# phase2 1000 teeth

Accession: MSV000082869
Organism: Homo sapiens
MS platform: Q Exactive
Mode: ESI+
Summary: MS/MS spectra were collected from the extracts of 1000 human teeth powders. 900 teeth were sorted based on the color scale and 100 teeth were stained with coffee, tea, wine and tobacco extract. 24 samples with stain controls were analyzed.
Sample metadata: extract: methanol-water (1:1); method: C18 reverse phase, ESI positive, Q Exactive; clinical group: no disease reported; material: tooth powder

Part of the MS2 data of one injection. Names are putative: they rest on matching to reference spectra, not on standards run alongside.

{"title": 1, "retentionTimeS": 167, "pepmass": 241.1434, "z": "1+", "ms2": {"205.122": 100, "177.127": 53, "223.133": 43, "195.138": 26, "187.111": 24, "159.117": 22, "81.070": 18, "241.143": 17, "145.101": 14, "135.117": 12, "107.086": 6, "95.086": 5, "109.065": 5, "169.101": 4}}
The ion is C13H21O4+. Estimated probability 1.00.

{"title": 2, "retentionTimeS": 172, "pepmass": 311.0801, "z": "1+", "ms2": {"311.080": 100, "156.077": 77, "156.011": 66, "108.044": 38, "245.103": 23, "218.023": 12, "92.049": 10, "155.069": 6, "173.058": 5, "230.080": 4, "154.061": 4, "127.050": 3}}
Assigned ions: 156.077 C6H10N3O2+, 156.011 C6H6NO2S+, 108.044 C6H6NO+. Level 2: Sulfadimethoxine | C12H14N4O4S | [M+H]+ | COc1cc(NS(=O)(=O)c2ccc(N)cc2)nc(OC)n1

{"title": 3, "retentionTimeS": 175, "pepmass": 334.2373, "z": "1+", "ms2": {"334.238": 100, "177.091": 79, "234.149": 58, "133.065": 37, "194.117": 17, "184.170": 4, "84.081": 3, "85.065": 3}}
Fragments: 234.149 C14H20NO2+, 177.091 C11H13O2+. Likely formula C20H31NO3 ([M+H]+, ion C20H32NO3+). Estimated probability 0.87.

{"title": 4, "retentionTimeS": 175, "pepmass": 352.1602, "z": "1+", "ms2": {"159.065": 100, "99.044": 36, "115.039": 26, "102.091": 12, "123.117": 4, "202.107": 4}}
The ion is C14H26NO9+. Class: Carboxylic acids and derivatives. Estimated probability 0.99.

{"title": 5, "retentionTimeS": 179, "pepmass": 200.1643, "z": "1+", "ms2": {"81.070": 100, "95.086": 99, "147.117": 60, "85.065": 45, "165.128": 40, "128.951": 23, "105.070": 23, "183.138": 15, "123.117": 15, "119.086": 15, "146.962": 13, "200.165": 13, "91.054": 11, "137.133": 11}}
Fragments: 165.128 C11H17O+, 147.117 C11H15+, 105.070 C8H9+, 95.086 C7H11+, 85.065 C5H9O+, 81.070 C6H9+. The ion is C11H22NO2+. Estimated probability 0.96.

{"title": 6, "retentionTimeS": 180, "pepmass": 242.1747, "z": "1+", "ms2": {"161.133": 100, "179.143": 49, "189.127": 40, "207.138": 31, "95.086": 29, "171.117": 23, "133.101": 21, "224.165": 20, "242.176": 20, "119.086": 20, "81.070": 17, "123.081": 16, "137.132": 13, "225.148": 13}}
Peaks explained: 207.138 C13H19O2+, 189.127 C13H17O+, 179.143 C12H19O+, 161.133 C12H17+. The ion is C13H24NO3+. Estimated probability 0.99.

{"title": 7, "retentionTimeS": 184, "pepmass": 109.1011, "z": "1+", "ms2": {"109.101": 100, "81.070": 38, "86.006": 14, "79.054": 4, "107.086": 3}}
Fragments: 81.070 C6H9+, 79.054 C6H7+. The ion is C8H13+. Estimated probability 1.00.
Ranked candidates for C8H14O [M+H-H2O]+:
- bicyclo[4.2.0]octan-1-ol, OC12CCCCC1CC2, p=0.07
- 1-prop-1-enylcyclopentan-1-ol, CC=CC1(O)CCCC1, p=0.03
- something else, p=0.90

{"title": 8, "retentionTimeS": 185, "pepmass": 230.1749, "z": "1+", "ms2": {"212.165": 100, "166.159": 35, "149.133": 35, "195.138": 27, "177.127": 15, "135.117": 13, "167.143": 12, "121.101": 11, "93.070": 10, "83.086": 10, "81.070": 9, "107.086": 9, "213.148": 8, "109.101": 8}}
Likely formula C12H23NO3 ([M+H]+, ion C12H24NO3+). Class: Fatty Acyls. Estimated probability 0.98.
Ranked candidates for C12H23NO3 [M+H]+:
- 12-amino-12-oxododecanoic acid, NC(=O)CCCCCCCCCCC(=O)O (in silico), p=0.21
- something else, p=0.79

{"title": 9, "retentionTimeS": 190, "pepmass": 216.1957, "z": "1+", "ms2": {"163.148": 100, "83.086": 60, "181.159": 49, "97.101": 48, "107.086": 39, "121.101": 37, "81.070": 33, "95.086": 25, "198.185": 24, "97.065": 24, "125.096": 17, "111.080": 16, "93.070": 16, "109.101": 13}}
The ion is C12H26NO2+. Estimated probability 1.00.

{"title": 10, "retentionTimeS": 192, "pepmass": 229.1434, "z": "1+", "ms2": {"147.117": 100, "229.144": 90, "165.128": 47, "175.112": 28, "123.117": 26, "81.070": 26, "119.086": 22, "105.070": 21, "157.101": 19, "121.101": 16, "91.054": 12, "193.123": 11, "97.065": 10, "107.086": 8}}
Tentative: FA 12:2;O2 (C12H20O4, [M+H]+).

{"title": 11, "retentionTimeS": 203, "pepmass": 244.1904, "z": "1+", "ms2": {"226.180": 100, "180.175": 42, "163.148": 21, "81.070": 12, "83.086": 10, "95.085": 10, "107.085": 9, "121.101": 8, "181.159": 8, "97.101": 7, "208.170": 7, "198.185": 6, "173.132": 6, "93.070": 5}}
Main product ions: 226.180 C13H24NO2+, 180.175 C12H22N+, 163.148 C12H19+, 95.085 C7H11+, 83.086 C6H11+, 81.070 C6H9+. Likely formula C13H25NO3 ([M+H]+, ion C13H26NO3+). Class: Fatty Acyls. Estimated probability 0.99.
Ranked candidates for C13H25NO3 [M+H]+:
- 13-amino-13-oxotridecanoic acid, NC(=O)CCCCCCCCCCCC(=O)O (in silico), p=0.21
- something else, p=0.79

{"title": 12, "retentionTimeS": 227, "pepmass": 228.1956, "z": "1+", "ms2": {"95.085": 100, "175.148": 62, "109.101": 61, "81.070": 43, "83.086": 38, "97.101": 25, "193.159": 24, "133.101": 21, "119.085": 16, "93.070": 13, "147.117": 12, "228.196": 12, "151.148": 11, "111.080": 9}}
Assigned ions: 175.148 C13H19+, 109.101 C8H13+, 95.085 C7H11+, 81.070 C6H9+. The ion is C13H26NO2+. Class: Fatty Acyls. Estimated probability 1.00.

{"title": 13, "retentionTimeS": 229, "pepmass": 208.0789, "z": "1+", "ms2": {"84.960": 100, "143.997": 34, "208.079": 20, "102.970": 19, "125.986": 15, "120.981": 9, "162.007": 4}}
No confident match or formula.

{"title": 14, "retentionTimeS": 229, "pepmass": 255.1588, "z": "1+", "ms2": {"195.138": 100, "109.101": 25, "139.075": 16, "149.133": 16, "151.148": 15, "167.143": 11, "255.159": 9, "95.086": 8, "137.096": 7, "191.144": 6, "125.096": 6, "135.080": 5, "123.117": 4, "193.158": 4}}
Peaks explained: 195.138 C12H19O2+, 109.101 C8H13+. The ion is C14H23O4+. Estimated probability 0.99.

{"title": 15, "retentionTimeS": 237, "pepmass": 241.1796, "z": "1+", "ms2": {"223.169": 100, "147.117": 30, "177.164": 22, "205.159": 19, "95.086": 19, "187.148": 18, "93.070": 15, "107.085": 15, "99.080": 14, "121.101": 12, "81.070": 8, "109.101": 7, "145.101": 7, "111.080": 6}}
Level 3: related to FA 18:2;O, with -C4H8 (-56.0626 Da). (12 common, 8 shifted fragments) That gives C14H24O3 ([M+H]+). Most simply C4H8 fewer (shorter chain), position undetermined. The link is tentative.

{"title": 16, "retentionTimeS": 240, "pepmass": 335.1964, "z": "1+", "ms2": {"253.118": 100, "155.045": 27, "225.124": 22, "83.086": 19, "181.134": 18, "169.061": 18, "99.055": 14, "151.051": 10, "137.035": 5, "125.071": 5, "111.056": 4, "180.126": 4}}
Peaks explained: 253.118 C12H17N2O4+, 225.124 C11H17N2O3+, 155.045 C6H7N2O3+. Likely formula C18H26N2O4 ([M+H]+, ion C18H27N2O4+). Estimated probability 0.96.

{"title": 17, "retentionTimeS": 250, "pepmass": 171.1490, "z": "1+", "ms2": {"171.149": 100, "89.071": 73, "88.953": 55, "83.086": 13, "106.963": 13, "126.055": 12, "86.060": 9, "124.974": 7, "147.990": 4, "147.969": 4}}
Fragments: 89.071 C3H9N2O+, 86.060 C4H8NO+, 83.086 C6H11+. Likely formula C9H18N2O ([M+H]+, ion C9H19N2O+). Estimated probability 0.94.
Ranked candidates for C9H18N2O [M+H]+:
- 2-amino-N-cyclohexylpropanamide, CC(N)C(=O)NC1CCCCC1, p=0.14
- 1-Cyclohexyl-3-ethylurea, CCNC(=O)NC1CCCCC1, p=0.06
- something else, p=0.80

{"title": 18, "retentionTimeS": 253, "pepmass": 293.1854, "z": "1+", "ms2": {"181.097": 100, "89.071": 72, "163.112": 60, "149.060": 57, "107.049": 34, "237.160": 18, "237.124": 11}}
The ion is C16H25N2O3+. Estimated probability 0.96.

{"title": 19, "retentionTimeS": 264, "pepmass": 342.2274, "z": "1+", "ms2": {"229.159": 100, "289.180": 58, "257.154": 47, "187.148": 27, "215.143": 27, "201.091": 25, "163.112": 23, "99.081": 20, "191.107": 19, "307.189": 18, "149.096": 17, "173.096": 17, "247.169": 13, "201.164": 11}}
Fragment formulas: 289.180 C18H25O3+, 257.154 C17H21O2+, 229.159 C16H21O+. Likely formula C18H28O5 ([M+NH4]+, ion C18H32NO5+). Estimated probability 0.97.
Ranked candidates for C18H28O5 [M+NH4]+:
- CC=C(C)C1CC=C(C)C(O)CC(=O)CC(OC)C(C)C(=O)O1, p=0.12
- something else, p=0.88

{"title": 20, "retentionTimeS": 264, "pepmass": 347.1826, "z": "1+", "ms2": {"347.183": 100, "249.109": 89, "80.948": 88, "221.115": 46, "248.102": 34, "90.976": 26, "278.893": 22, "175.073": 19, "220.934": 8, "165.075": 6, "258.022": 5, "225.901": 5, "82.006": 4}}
Likely formula C18H28O5 ([M+Na]+, ion C18H28NaO5+). Another ion of the same compound would help confirm this. Estimated probability 0.91.

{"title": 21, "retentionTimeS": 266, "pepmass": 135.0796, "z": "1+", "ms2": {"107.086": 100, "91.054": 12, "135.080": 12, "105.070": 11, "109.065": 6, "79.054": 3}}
The ion is C9H11O+. May be an in-source fragment. Estimated probability 1.00.

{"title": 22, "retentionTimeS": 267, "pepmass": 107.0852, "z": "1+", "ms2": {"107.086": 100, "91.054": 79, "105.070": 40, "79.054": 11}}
Assigned ions: 91.054 C7H7+, 79.054 C6H7+. The ion is C8H11+. Estimated probability 1.00.
Ranked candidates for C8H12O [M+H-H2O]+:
- 2,5-dimethylcyclohexa-2,4-dien-1-ol, CC1=CC=C(C)C(O)C1, p=0.07
- 1,5-dimethylcyclohexa-2,4-dien-1-ol, CC1=CC=CC(C)(O)C1, p=0.06
- 1,4-dimethylcyclohexa-2,4-dien-1-ol, CC1=CCC(C)(O)C=C1, p=0.05
- something else, p=0.82

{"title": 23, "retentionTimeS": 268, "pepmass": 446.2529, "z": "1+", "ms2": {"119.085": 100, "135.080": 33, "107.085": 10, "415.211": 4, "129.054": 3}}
Likely formula C25H32O6 ([M+NH4]+, ion C25H36NO6+). Estimated probability 0.90.
Ranked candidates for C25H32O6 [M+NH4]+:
- Cc1ccc(C2OC(C(O)CO)C3OC(c4ccc(C)c(C)c4)OC(C)C3O2)cc1C, p=0.13
- Cc1ccc(C2OC3COC(c4ccc(C(C)C)cc4)OC3C(C(O)CO)O2)cc1C, p=0.09
- Cc1ccc(C2OCC3OC(c4ccc(C(C)C)cc4)OC(C(O)CO)C3O2)cc1C, p=0.05
- something else, p=0.73

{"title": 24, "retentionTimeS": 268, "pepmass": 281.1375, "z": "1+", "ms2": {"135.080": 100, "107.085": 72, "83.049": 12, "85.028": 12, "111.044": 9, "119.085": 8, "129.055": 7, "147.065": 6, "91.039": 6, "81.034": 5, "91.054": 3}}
Fragment formulas: 135.080 C9H11O+, 107.085 C8H11+, 83.049 C5H7O+. The ion is C15H21O5+. Estimated probability 0.99.
Ranked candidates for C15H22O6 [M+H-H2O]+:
- Cc1ccc(C2OC(CO)C(O)C(C(O)CO)O2)cc1C, p=0.09
- Cc1ccc(C2OCC(O)C(C(O)C(O)CO)O2)c(C)c1, p=0.05
- something else, p=0.86

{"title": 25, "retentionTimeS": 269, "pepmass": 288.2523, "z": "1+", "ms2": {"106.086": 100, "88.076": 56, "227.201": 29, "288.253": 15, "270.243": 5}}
Fragment formulas: 106.086 C4H12NO2+, 88.076 C4H10NO+. Lauryl diethanolamide, C16H33NO3, [M+H]+, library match (level 2). SMILES CCCCCCCCCCCC(=O)N(CCO)CCO Chain, branch and double-bond positions are not determined.

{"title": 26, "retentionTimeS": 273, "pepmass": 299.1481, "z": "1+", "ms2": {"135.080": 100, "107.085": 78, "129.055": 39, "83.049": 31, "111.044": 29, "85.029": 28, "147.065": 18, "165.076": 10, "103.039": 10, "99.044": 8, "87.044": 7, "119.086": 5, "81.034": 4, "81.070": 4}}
Likely formula C15H22O6 ([M+H]+, ion C15H23O6+). Estimated probability 0.95.
Ranked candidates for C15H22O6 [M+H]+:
- Cc1ccc(C2OCC(O)C(C(O)C(O)CO)O2)cc1C, p=0.14
- Cc1ccc(C2OC(CO)C(O)C(C(O)CO)O2)cc1C, p=0.11
- Cc1ccc(C2OCC(O)C(C(O)C(O)CO)O2)c(C)c1, p=0.05
- something else, p=0.70

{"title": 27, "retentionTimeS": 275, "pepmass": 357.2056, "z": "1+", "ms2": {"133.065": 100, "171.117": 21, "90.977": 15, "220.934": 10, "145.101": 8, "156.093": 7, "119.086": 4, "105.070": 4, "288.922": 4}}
The ion is C22H29O4+. Class: Benzene and substituted derivatives. Estimated probability 0.98.

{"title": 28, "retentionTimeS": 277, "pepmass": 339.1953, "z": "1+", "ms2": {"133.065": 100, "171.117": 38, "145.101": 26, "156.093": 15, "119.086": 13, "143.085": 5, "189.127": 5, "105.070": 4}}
The ion is C22H27O3+. Estimated probability 1.00.

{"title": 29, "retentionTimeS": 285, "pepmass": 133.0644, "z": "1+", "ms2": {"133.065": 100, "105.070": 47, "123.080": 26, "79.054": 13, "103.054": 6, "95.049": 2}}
The ion is C9H9O+. Class: Benzene and substituted derivatives. Estimated probability 1.00.

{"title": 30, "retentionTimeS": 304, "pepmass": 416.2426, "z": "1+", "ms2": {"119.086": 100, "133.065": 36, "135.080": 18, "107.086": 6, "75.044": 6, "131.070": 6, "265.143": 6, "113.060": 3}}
Fragments: 135.080 C9H11O+, 133.065 C9H9O+, 119.086 C9H11+. Likely formula C24H30O5 ([M+NH4]+, ion C24H34NO5+). Estimated probability 0.96.

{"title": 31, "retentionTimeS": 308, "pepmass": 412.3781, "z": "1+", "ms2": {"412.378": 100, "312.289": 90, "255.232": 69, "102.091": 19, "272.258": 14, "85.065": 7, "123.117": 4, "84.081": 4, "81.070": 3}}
Likely formula C25H49NO3 ([M+H]+, ion C25H50NO3+). Class: Fatty Acyls. Estimated probability 0.90.
Ranked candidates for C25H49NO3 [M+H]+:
- CCCCCCCCCCCCCC(=O)OCCN1C(C)(C)CC(O)CC1(C)C (in silico), p=0.18
- something else, p=0.82

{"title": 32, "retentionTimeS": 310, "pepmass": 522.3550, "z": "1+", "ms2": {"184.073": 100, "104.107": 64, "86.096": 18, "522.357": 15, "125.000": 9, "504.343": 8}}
[M+H]+ of LPC 18:1, C26H52NO7P (rule-based lipid annotation).

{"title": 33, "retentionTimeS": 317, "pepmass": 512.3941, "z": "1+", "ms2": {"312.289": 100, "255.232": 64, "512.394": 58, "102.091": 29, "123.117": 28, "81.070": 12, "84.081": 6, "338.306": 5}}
Main product ions: 312.289 C19H38NO2+, 255.232 C16H31O2+, 102.091 C5H12NO+. Tentative composition C29H54NO6+. Estimated probability 0.77.
